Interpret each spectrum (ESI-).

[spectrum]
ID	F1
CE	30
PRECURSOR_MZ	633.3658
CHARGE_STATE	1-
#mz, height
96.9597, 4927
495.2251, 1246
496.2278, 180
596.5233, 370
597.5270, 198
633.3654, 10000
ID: No confident match or formula. tR 5.5 min.

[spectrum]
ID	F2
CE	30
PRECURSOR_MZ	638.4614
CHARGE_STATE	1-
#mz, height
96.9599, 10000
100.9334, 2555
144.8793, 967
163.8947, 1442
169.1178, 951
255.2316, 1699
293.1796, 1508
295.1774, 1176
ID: No confident match or formula. tR 5.6 min.

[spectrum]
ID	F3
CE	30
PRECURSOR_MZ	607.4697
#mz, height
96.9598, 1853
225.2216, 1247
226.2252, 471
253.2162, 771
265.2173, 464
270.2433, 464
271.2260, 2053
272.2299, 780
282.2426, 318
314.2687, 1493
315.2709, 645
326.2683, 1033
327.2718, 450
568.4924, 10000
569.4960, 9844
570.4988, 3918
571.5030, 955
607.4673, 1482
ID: No annotation. tR 5.6 min.

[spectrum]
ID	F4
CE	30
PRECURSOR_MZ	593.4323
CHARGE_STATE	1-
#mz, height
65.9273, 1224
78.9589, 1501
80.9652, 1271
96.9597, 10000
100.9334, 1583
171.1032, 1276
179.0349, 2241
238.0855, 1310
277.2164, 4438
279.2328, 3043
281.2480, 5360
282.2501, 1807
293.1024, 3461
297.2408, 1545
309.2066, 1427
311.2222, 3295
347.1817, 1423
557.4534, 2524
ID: No annotation. tR 5.6 min.

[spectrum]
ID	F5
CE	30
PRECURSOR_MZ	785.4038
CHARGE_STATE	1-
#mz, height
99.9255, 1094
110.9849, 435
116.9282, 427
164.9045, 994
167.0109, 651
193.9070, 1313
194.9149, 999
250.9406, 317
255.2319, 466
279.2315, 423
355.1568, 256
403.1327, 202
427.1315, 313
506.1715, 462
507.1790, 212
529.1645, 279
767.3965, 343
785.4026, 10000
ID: No annotation. tR 5.6 min.

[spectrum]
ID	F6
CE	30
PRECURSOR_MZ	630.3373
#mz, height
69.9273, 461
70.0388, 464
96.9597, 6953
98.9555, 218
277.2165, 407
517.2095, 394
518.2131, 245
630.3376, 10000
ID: No annotation. tR 5.6 min.

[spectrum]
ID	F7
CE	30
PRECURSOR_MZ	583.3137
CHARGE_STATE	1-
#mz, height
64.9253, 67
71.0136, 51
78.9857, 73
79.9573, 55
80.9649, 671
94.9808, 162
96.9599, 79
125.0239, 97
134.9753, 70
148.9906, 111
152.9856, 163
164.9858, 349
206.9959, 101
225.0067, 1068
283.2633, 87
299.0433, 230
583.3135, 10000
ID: Ion formula C27H51O11S-; adduct and structure open. Likely class: Glycerolipids. Confidence 0.99. tR 5.6 min.
Peak formulas, by exact mass: 71.0136 C3H3O2-; 78.9857 CH3O2S-; 80.9649 HO3S-; 94.9808 CH3O3S-; 96.9599 HO4S-; 125.0239 C6H5O3-; 134.9753 C3H3O4S-; 148.9906 C4H5O4S-; 152.9856 C3H5O5S-; 164.9858 C4H5O5S-; 206.9959 C6H7O6S-; 225.0067 C6H9O7S-; 283.2633 C18H35O2-; 299.0433 C9H15O9S-; 583.3135 C27H51O11S- (precursor)

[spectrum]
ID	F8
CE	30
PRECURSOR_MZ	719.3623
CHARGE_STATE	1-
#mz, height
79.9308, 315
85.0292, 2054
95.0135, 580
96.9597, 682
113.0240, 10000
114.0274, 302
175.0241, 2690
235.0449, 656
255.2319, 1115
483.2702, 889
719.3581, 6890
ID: Likely formula C38H56O13 ([M-H]-, ion C38H55O13-). Confidence 0.91. tR 5.6 min.
Ranked candidates for C38H56O13 [M-H]-: 0.07 CC(=O)OC1C(O)C(OC2C(O)CC3(C)C(CCC4(C)C3CC=C3C5CC(C)(C)CCC5(C(=O)O)CCC34C)C2(C)C(=O)O)OC(C(=O)O)C1O (in silico); 0.07 CC(=O)OC1C(C(=O)O)OC(OC2C(O)CC3(C)C(CCC4(C)C3CC=C3C5CC(C)(C)CCC5(C(=O)O)CCC34C)C2(C)C(=O)O)C(O)C1O (in silico); 0.86 not listed
Peak formulas, by exact mass: 85.0292 C4H5O2-; 95.0135 C5H3O2-; 113.0240 C5H5O3-; 175.0241 C6H7O6-; 235.0449 C8H11O8-; 255.2319 C16H31O2-; 719.3581 C38H55O13- (precursor)

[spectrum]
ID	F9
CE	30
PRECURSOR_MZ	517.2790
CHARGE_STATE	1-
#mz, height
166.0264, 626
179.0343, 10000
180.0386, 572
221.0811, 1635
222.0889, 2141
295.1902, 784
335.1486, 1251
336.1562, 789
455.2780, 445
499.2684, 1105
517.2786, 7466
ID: Likely formula C29H42O8 ([M-H]-, ion C29H41O8-). Confidence 0.93. tR 5.6 min.
Peak formulas, by exact mass: 179.0343 C9H7O4-; 221.0811 C12H13O4-; 222.0889 C12H14O4-•; 295.1902 C17H27O4-; 335.1486 C18H23O6-; 455.2780 C28H39O5- (loss of CH2O3); 499.2684 C29H39O7- (loss of H2O); 517.2786 C29H41O8- (precursor)

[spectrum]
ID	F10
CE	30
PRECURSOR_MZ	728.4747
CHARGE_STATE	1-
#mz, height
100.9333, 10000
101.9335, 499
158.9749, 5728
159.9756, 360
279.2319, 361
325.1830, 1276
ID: No annotation. tR 5.7 min.

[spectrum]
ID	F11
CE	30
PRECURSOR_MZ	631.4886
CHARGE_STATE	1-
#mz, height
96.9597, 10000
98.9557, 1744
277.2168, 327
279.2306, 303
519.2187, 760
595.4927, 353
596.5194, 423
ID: Unassigned. tR 5.7 min.

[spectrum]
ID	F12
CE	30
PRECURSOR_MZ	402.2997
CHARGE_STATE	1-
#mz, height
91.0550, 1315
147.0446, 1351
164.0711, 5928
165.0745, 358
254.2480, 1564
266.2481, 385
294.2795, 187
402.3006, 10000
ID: Ion formula C25H40NO3-; adduct and structure open. Likely class: Carboxylic acids and derivatives. Confidence 1.00. tR 5.7 min.
Peak formulas, by exact mass: 91.0550 C7H7-; 147.0446 C9H7O2-; 164.0711 C9H10NO2-; 254.2480 C16H32NO-; 266.2481 C17H32NO-; 402.3006 C25H40NO3- (precursor)

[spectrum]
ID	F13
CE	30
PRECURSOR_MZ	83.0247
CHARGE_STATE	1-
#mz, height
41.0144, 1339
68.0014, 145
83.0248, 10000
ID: Likely formula C3H4N2O ([M-H]-, ion C3H3N2O-). Confidence 0.99. tR 5.7 min.
Ranked candidates for C3H4N2O [M-H]-: 0.39 N-cyanoacetamide, CC(=O)NC#N; 0.61 not listed
Peak formulas, by exact mass: 68.0014 C2N2O-•; 83.0248 C3H3N2O- (precursor)

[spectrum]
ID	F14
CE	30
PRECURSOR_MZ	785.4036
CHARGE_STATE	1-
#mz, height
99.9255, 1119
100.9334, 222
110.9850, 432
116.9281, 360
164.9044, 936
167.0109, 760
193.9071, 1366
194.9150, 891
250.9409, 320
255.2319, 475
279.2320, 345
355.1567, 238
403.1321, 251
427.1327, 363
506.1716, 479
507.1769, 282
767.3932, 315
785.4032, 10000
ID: Unassigned. tR 5.7 min.

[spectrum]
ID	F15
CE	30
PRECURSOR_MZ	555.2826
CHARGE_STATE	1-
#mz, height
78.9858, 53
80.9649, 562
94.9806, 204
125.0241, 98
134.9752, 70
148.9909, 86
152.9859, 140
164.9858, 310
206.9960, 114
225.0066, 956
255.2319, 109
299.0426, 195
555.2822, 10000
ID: Ion formula C25H47O11S-; adduct and structure open. Confidence 0.99. tR 5.7 min.
Peak formulas, by exact mass: 78.9858 CH3O2S-; 80.9649 HO3S-; 94.9806 CH3O3S-; 125.0241 C6H5O3-; 134.9752 C3H3O4S-; 148.9909 C4H5O4S-; 152.9859 C3H5O5S-; 164.9858 C4H5O5S-; 206.9960 C6H7O6S-; 225.0066 C6H9O7S-; 255.2319 C16H31O2-; 299.0426 C9H15O9S-; 555.2822 C25H47O11S- (precursor)

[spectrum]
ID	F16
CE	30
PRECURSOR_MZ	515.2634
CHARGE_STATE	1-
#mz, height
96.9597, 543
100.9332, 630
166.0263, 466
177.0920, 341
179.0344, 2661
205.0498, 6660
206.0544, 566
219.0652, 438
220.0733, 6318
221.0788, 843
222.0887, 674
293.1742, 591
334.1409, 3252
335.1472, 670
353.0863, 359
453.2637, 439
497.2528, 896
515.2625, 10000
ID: Likely formula C29H40O8 ([M-H]-, ion C29H39O8-). Confidence 0.96. tR 5.7 min.
Peak formulas, by exact mass: 177.0920 C11H13O2-; 179.0344 C9H7O4-; 205.0498 C11H9O4-; 219.0652 C12H11O4-; 220.0733 C12H12O4-•; 222.0887 C12H14O4-•; 293.1742 C17H25O4-; 334.1409 C18H22O6-•; 453.2637 C28H37O5- (loss of CH2O3); 497.2528 C29H37O7- (loss of H2O); 515.2625 C29H39O8- (precursor)

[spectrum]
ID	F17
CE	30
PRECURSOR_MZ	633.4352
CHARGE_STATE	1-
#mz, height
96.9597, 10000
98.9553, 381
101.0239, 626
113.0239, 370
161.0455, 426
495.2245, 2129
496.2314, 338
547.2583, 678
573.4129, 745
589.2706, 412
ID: Unknown. tR 5.7 min.

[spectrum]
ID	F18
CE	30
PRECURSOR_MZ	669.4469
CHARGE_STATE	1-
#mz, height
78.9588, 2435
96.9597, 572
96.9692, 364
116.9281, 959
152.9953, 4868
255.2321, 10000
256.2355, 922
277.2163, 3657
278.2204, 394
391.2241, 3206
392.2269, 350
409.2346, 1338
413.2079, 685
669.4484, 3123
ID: [M-H]- of PA 16:0_18:3, C37H67O8P (rule-based lipid annotation). tR 5.8 min.
Peak formulas, by exact mass: 78.9588 O3P-; 152.9953 C3H6O5P-; 255.2321 C16H31O2-; 277.2163 C18H29O2-; 391.2241 C19H36O6P-; 409.2346 C19H38O7P-; 413.2079 C21H34O6P-; 669.4484 C37H66O8P- (precursor)

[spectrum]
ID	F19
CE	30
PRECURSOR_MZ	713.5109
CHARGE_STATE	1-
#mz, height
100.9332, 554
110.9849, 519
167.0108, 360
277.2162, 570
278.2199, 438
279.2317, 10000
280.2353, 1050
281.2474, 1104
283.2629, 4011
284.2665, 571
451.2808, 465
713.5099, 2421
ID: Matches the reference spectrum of *OCC(COP(=O)(O)OC)O* with * = 2 chains, 36:2 in total: C40H75O8P, ion [M-H]-. Sum composition; the individual chains are not resolved. tR 5.8 min.
Peak formulas, by exact mass: 110.9849 CH4O4P-; 167.0108 C4H8O5P-; 279.2317 C18H31O2-; 281.2474 C18H33O2-; 283.2629 C18H35O2-; 713.5099 C40H74O8P- (precursor)

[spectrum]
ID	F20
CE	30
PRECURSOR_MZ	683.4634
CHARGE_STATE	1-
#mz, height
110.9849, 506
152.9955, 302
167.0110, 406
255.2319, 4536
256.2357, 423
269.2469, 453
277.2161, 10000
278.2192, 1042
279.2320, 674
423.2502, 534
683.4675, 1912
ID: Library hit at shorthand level: *OCC(COP(=O)(O)OC)O* with * = 2 chains, 34:3 in total | C38H69O8P | [M-H]-. tR 5.8 min.
Peak formulas, by exact mass: 110.9849 CH4O4P-; 167.0110 C4H8O5P-; 255.2319 C16H31O2-; 277.2161 C18H29O2-; 683.4675 C38H68O8P- (precursor)

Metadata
Sample origin: Medicago sativa (alfalfa silage)
Instrument: Thermo Orbitrap Exploris 120
Sample metadata: treatment: Lactiplantibacillus plantarum BX62 inoculation; method: negative mode; material: alfalfa silage; sample source: BX62 Silage; chromatography: Reversed phase; Phenomenex Kinetex HILIC (50 x 2.1 mm, 2.6 μm); factor: BX62 inoculation
Data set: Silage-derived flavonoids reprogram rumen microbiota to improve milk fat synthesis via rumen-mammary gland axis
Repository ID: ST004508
